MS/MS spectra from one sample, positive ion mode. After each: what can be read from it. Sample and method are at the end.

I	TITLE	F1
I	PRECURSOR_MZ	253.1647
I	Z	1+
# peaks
87.0442, 5 (C4H7O2+)
89.0598, 100 (C4H9O2+)
95.0856, 5 (C7H11+)
103.0754, 5 (C5H11O2+)
107.0856, 4 (C8H11+)
109.0650, 4 (C7H9O+)
133.0860, 29 (C6H13O3+)
151.0968, 5 (C6H15O4+)
177.1125, 6 (C8H17O4+ loss of C3H8O2)
$$$$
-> C11H25O6+; most likely C11H24O6 as [M+H]+. No structure assigned. Class: Organooxygen compounds. Retention time: 3.1 min.

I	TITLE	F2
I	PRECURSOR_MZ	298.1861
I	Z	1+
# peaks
87.0441, 33 (C4H7O2+)
89.0598, 100 (C4H9O2+)
103.0390, 21 (C4H7O3+)
103.0754, 8 (C5H11O2+)
113.0597, 44 (C6H9O2+)
114.0914, 15
117.0546, 42 (C5H9O3+)
131.0703, 5 (C6H11O3+)
133.0859, 39 (C6H13O3+)
167.1066, 4 (C10H15O2+)
177.1122, 36 (C8H17O4+)
195.1228, 7 (C8H19O5+)
263.1491, 56 (C12H23O6+ loss of H2O + NH3)
$$$$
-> Composition C12H28NO7+; not identified further. Class: Organooxygen compounds. Retention time: 3.4 min.

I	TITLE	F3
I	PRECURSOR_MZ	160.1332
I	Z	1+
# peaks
79.0544, 19 (C6H7+ loss of C2H11NO2)
81.0701, 11 (C6H9+ loss of C2H9NO2)
83.0857, 45 (C6H11+ loss of C2H7NO2)
86.0601, 8 (C4H8NO+ loss of C4H10O)
97.1012, 100 (C7H13+ loss of CH5NO2)
98.0965, 10 (C6H12N+ loss of C2H6O2)
100.0757, 5 (C5H10NO+ loss of C3H8O)
100.1121, 8 (C6H14N+ loss of C2H4O2)
107.0856, 31 (C8H11+ loss of 2 H2O + NH3)
125.0962, 69 (C8H13O+ loss of H2O + NH3)
142.1227, 20 (C8H16NO+ loss of H2O)
143.1067, 9 (C8H15O2+ loss of NH3)
$$$$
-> Composition C8H18NO2+; not identified further. Retention time: 3.2 min.

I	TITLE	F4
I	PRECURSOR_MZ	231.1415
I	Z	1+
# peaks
81.0700, 5 (C6H9+)
109.1012, 100 (C8H13+)
111.0804, 8 (C7H11O+)
127.1117, 26 (C8H15O+)
169.1224, 46 (C10H17O2+ loss of C2H6S)
231.1414, 7 (C12H23O2S+ precursor)
$$$$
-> Composition C12H23O2S+; not identified further. Retention time: 3.4 min.

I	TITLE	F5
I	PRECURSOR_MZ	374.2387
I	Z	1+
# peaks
86.0966, 12
87.0442, 12 (C4H7O2+)
89.0598, 100 (C4H9O2+)
99.0441, 6 (C5H7O2+)
101.0598, 33 (C5H9O2+)
107.0704, 5 (C4H11O3+)
133.0860, 73 (C6H13O3+)
145.0860, 30 (C7H13O3+)
151.0967, 13 (C6H15O4+)
154.0863, 17 (C8H12NO2+)
163.0968, 7 (C7H15O4+)
172.0969, 14 (C8H14NO3+)
177.1130, 8 (C8H17O4+)
186.1126, 23 (C9H16NO3+)
195.1228, 10 (C8H19O5+)
199.1804, 6
207.1228, 8
251.1490, 6
269.1595, 5 (C11H25O7+)
275.0946, 6
275.1303, 5
293.1053, 10
303.1262, 5
311.1161, 6
321.1006, 12
321.1368, 7
339.1117, 14
339.1470, 6
357.1161, 7
357.2120, 50 (C15H33O9+ loss of NH3)
374.2365, 20 (C15H36NO9+ precursor)
$$$$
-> Composition C15H36NO9+; not identified further. Class: Glycerolipids. Retention time: 3.1 min.

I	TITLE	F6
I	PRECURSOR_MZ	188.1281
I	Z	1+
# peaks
98.0964, 89 (C6H12N+ loss of C3H6O3)
116.1070, 11 (C6H14NO+ loss of C3H4O2)
142.1227, 39 (C8H16NO+ loss of CH2O2)
170.1176, 100 (C9H16NO2+ loss of H2O)
188.1281, 40 (C9H18NO3+ precursor)
$$$$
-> Composition C9H18NO3+; not identified further. Retention time: 3.0 min.

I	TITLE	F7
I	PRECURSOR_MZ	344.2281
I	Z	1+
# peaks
89.0598, 100 (C4H9O2+ (*CCOCCO))
133.0859, 73 (C6H13O3+ (*CCOCCOCCO))
177.1122, 17 (C8H17O4+ (*CCOCCOCCOCCO))
327.2015, 35 (C14H31O8+ loss of NH3)
$$$$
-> [M+NH4]+ of C14H30O8: heptaethylene glycol, OCCOCCOCCOCCOCCOCCOCCO. Class: Organooxygen compounds. Retention time: 3.0 min.
Ranked candidates for C14H30O8 [M+NH4]+: heptaethylene glycol, OCCOCCOCCOCCOCCOCCOCCO, p=96% | none of these, p=4%

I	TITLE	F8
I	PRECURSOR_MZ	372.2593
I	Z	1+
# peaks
87.0441, 14 (C4H7O2+)
89.0598, 36 (C4H9O2+)
99.0441, 7 (C5H7O2+)
103.0390, 100 (C4H7O3+)
103.0753, 8 (C5H11O2+)
131.0702, 5 (C6H11O3+)
133.0859, 32 (C6H13O3+)
147.0653, 16 (C6H11O4+)
163.0967, 4 (C7H15O4+)
177.1125, 8 (C8H17O4+)
191.0913, 6 (C8H15O5+)
235.1174, 7
245.1171, 4
273.1127, 7
279.1444, 15
291.0869, 5
291.1234, 7
301.1075, 5
309.1027, 5
309.1611, 5
319.0818, 4
319.1182, 10
327.2015, 19 (C14H31O8+ loss of C2H7N)
337.0924, 10
337.1292, 14
355.1024, 5
355.1426, 7
$$$$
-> C16H38NO8+; most likely C16H34O8 as [M+NH4]+. No structure assigned. Class: Organooxygen compounds. Retention time: 3.3 min.

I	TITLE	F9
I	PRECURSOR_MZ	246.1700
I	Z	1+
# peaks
85.0286, 21 (C4H5O2+)
85.0650, 12 (C5H9O+)
86.0966, 14
87.0999, 8
93.0700, 6 (C7H9+)
95.0492, 69 (C6H7O+)
95.0856, 10 (C7H11+)
99.0441, 36 (C5H7O2+)
109.0649, 13 (C7H9O+)
114.0915, 7
116.1069, 7
119.0855, 11 (C9H11+)
123.0805, 20 (C8H11O+)
125.0598, 18 (C7H9O2+)
135.0805, 9 (C9H11O+)
137.0960, 9 (C9H13O+)
147.0808, 11 (C10H11O+ loss of C2H13NO3)
151.0756, 15 (C9H11O2+ loss of C3H13NO2)
151.1118, 8 (C10H15O+ loss of C2H9NO3)
153.0911, 53 (C9H13O2+ loss of C3H11NO2)
165.0912, 46 (C10H13O2+ loss of C2H11NO2)
169.0862, 12 (C9H13O3+ loss of C3H11NO)
169.1224, 12 (C10H17O2+ loss of C2H7NO2)
183.1017, 100 (C10H15O3+ loss of C2H9NO)
184.0759, 7
184.1332, 49 (C10H18NO2+ loss of C2H6O2)
193.0861, 40
193.1225, 12 (C12H17O2+ loss of 2 H2O + NH3)
201.1597, 18
210.1489, 8 (C12H20NO2+ loss of 2 H2O)
211.0968, 55
211.1325, 28 (C12H19O3+ loss of H2O + NH3)
228.1591, 29 (C12H22NO3+ loss of H2O)
229.1079, 15
231.0714, 16
246.1709, 32 (C12H24NO4+ precursor)
$$$$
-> Composition C12H24NO4+; not identified further. Retention time: 3.3 min.

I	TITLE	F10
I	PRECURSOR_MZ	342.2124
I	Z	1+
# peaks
83.0493, 6 (C5H7O+)
87.0442, 100 (C4H7O2+)
89.0598, 27 (C4H9O2+)
95.0490, 7 (C6H7O+)
99.0442, 10 (C5H7O2+)
103.0391, 27 (C4H7O3+)
109.0648, 6 (C7H9O+)
113.0599, 10 (C6H9O2+)
114.0912, 10
124.0756, 7
131.0704, 26 (C6H11O3+)
133.0859, 16 (C6H13O3+)
161.0964, 6 (C11H13O+)
173.0957, 7 (C12H13O+)
175.0966, 6 (C8H15O4+)
195.1229, 12 (C8H19O5+)
215.1071, 6
219.1021, 5
219.1230, 6
238.1106, 13
243.1023, 9
261.1128, 15
278.1040, 8
279.1262, 7
289.1081, 15
296.1114, 7
297.1530, 19
306.0985, 8
306.1346, 5
307.0821, 8
307.1191, 27
307.1550, 6
324.1080, 13
324.1433, 10
325.0932, 6
325.1333, 31
$$$$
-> C14H32NO8+; most likely C14H28O8 as [M+NH4]+. No structure assigned. Retention time: 3.1 min.

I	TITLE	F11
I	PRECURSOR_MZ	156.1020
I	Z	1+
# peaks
79.0545, 9 (C6H7+ loss of C2H7NO2)
83.0857, 96 (C6H11+ loss of C2H3NO2)
85.1013, 7 (C6H13+ loss of C2HNO2)
86.0601, 5
86.0965, 26
91.0542, 5 (C7H7+ loss of CH7NO2)
93.0699, 31 (C7H9+ loss of CH5NO2)
95.0491, 6 (C6H7O+ loss of C2H7NO)
95.0856, 19 (C7H11+ loss of CH3NO2)
97.0648, 16 (C6H9O+ loss of C2H5NO)
110.0965, 32 (C7H12N+ loss of CH2O2)
111.0805, 100 (C7H11O+ loss of CH3NO)
114.0550, 5
121.0648, 17
128.1070, 39 (C7H14NO+ loss of CO)
129.0910, 4 (C7H13O2+ loss of HCN)
138.0913, 17 (C8H12NO+ loss of H2O)
139.0754, 63 (C8H11O2+ loss of NH3)
156.1015, 38 (C8H14NO2+ precursor)
$$$$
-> Level 3: related to the [M+H-H2O]+ ion of Norepinephrine, NCC(O)c1ccc(O)c(O)c1, with +H4 (+4.0313 Da). That gives C8H14NO2+. The scaffold is a hypothesis. Retention time: 3.1 min.

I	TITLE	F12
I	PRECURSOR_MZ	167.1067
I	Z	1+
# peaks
85.0649, 100 (C5H9O+ loss of C5H6O)
107.0855, 7 (C8H11+ loss of C2H4O2)
125.0961, 32 (C8H13O+ loss of C2H2O)
149.0961, 8 (C10H13O+ loss of H2O)
167.1066, 11 (C10H15O2+ precursor)
$$$$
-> Composition C10H15O2+; not identified further. Retention time: 3.3 min.

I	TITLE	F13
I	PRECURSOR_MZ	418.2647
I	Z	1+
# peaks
87.0442, 11 (C4H7O2+)
89.0598, 100 (C4H9O2+)
101.0598, 33 (C5H9O2+)
111.0441, 6 (C6H7O2+)
129.0545, 7 (C6H9O3+)
133.0859, 67 (C6H13O3+)
145.0860, 29 (C7H13O3+)
147.0652, 5 (C6H11O4+)
151.0966, 5 (C6H15O4+)
163.0967, 5 (C7H15O4+)
177.1121, 11 (C8H17O4+)
189.1121, 4 (C9H17O4+)
195.1228, 10 (C8H19O5+)
201.1115, 12 (C10H17O4+)
207.1227, 7 (C9H19O5+)
251.1491, 4
301.1073, 4
319.1174, 7
337.0912, 5
337.1280, 8
347.1123, 6
365.0851, 5
365.1231, 9
383.0951, 6
383.1339, 7
401.2390, 37 (C17H37O10+ loss of NH3)
$$$$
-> C17H40NO10+; most likely C17H36O10 as [M+NH4]+. No structure assigned. Retention time: 3.4 min.

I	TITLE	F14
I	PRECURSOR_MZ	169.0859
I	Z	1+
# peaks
81.0701, 10 (C6H9+ loss of C3H4O3)
95.0855, 5
107.0856, 7 (C8H11+ loss of CH2O3)
109.0648, 100 (C7H9O+ loss of C2H4O2)
109.1012, 6
111.0440, 50 (C6H7O2+ loss of C3H6O)
123.0804, 34 (C8H11O+ loss of CH2O2)
151.0755, 31 (C9H11O2+ loss of H2O)
169.0864, 5 (C9H13O3+ precursor)
$$$$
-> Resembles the [M+H-H2O]+ spectrum of 3-hydroxy-4,6-nonadienoic acid (CCC=CC=CC(O)CC(=O)O, m/z 153.0910); the precursor differs by +O. That gives C9H13O3+. The formula is firmer than the structure. Retention time: 3.2 min.

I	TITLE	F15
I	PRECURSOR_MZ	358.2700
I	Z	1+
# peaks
87.0441, 2 (C4H7O2+)
89.0597, 4
96.0807, 7 (C6H10N+)
103.0389, 6 (C4H7O3+)
113.1073, 2 (C6H13N2+)
114.0913, 41 (C6H12NO+)
132.1019, 8 (C6H14NO2+)
133.0859, 3
209.1648, 7 (C12H21N2O+)
227.1754, 14 (C12H23N2O2+)
228.1594, 39 (C12H22NO3+)
245.1859, 27 (C12H25N2O3+)
322.2489, 4 (C18H32N3O2+ loss of 2 H2O)
340.2595, 8 (C18H34N3O3+ loss of H2O)
341.2435, 16 (C18H33N2O4+ loss of NH3)
358.2700, 100 (C18H36N3O4+ precursor)
$$$$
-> Composition C18H36N3O4+; not identified further. Retention time: 3.3 min.

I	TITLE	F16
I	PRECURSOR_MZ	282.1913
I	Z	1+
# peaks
87.0442, 8 (C4H7O2+)
89.0598, 30 (C4H9O2+)
99.0441, 4 (C5H7O2+)
101.0597, 5 (C5H9O2+)
107.0855, 4 (C8H11+)
113.0598, 18 (C6H9O2+)
114.0913, 6
133.0860, 39 (C6H13O3+)
219.1228, 100 (C10H19O5+ loss of C2H9NO)
237.1342, 8 (C10H21O6+ loss of C2H7N)
264.0867, 7
264.1217, 12
265.1166, 6
$$$$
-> C12H28NO6+; most likely C12H24O6 as [M+NH4]+. No structure assigned. Retention time: 3.1 min.
Ranked candidates for C12H24O6 [M+NH4]+: 18-Crown-6, C1COCCOCCOCCOCCOCCO1, p=12% | none of these, p=88%

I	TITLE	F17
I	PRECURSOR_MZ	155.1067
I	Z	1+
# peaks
79.0545, 9 (C6H7+ loss of C3H8O2)
81.0701, 17 (C6H9+ loss of C3H6O2)
85.0649, 14 (C5H9O+ loss of C4H6O)
91.0543, 4 (C7H7+ loss of C2H8O2)
93.0700, 37 (C7H9+ loss of C2H6O2)
95.0492, 60 (C6H7O+ loss of C3H8O)
95.0856, 46 (C7H11+ loss of C2H4O2)
97.0649, 94 (C6H9O+ loss of C3H6O)
99.0441, 68 (C5H7O2+ loss of C4H8)
107.0856, 5 (C8H11+ loss of CH4O2)
109.0649, 27 (C7H9O+ loss of C2H6O)
109.1012, 16 (C8H13+ loss of CH2O2)
111.0441, 10 (C6H7O2+ loss of C3H8)
111.0804, 5 (C7H11O+ loss of C2H4O)
113.0599, 4 (C6H9O2+ loss of C3H6)
113.0961, 6 (C7H13O+ loss of C2H2O)
114.0914, 25
119.0856, 5 (C9H11+ loss of 2 H2O)
127.0755, 6 (C7H11O2+ loss of C2H4)
137.0599, 8
137.0962, 24 (C9H13O+ loss of H2O)
155.1067, 100 (C9H15O2+ precursor)
$$$$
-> Composition C9H15O2+; not identified further. May be an in-source fragment. Retention time: 3.1 min.

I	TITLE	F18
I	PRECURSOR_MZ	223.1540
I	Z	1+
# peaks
81.0701, 14 (C6H9+)
87.0442, 7 (C4H7O2+)
89.0598, 100 (C4H9O2+)
99.0442, 4 (C5H7O2+)
99.0805, 18 (C6H11O+)
103.0754, 30 (C5H11O2+)
107.0703, 18 (C4H11O3+)
109.0650, 4 (C7H9O+)
117.0911, 8 (C6H13O2+)
133.1013, 8 (C10H13+ loss of H10O5)
143.1068, 13 (C8H15O2+ loss of C2H8O3)
147.1017, 12 (C7H15O3+ loss of C3H8O2)
149.0235, 4
161.0963, 9
163.0748, 4
163.1119, 5
165.1123, 6 (C7H17O4+ loss of C3H6O)
$$$$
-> C10H23O5+; most likely C10H22O5 as [M+H]+. No structure assigned. Class: Organooxygen compounds. Retention time: 3.2 min.
Ranked candidates for C10H22O5 [M+H]+: CC(O)COC(C)COCCOCCO (in silico), p=16% | 2-[2-[2-(2-hydroxyethoxy)ethoxy]propoxy]propan-1-ol, CC(CO)OCC(C)OCCOCCO, p=8% | CC(CO)OC(C)COCCOCCO (in silico), p=3% | none of these, p=73%

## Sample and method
Source given for the study: environmental samples
Instrument: Q Exactive
Study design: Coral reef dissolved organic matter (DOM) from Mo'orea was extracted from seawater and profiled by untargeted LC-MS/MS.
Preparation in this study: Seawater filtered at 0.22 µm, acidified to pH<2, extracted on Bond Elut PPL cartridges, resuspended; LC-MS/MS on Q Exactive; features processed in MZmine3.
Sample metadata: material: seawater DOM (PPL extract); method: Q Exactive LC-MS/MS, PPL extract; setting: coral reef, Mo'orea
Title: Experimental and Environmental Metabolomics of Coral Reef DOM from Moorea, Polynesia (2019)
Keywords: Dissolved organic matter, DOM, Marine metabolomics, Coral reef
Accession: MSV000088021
